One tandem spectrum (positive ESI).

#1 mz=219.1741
    77.8917 = 2
    87.0449 = 4
    99.0450 = 3
    105.0710 = 3
    109.1026 = 4
    119.0865 = 4 (C9H11+)
    161.0975 = 4
    165.0567 = 3
    179.0940 = 3
    179.1084 = 3
    203.1434 = 17 (C14H19O+ (loss of CH4))
    204.1503 = 3 (C14H20O+•)
    205.1589 = 22 (C14H21O+ (loss of CH2))
    219.1741 = 100 (C15H23O+ (precursor))
Identity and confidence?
Composition C15H23O+; not identified further. RT 19 s.
Chance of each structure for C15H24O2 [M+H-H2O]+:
  3,5-Di-tert-butyl-4-hydroxybenzyl alcohol, CC(C)(C)c1cc(CO)cc(C(C)(C)C)c1O: 0.30
  other: 0.70

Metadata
Listed for the study as a whole: Homo sapiens, environmental samples
Mass spectrometer: Orbitrap (Q-Exactive)
Preparation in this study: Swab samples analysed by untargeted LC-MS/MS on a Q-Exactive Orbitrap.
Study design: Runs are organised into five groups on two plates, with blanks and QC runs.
Material: swab
MassIVE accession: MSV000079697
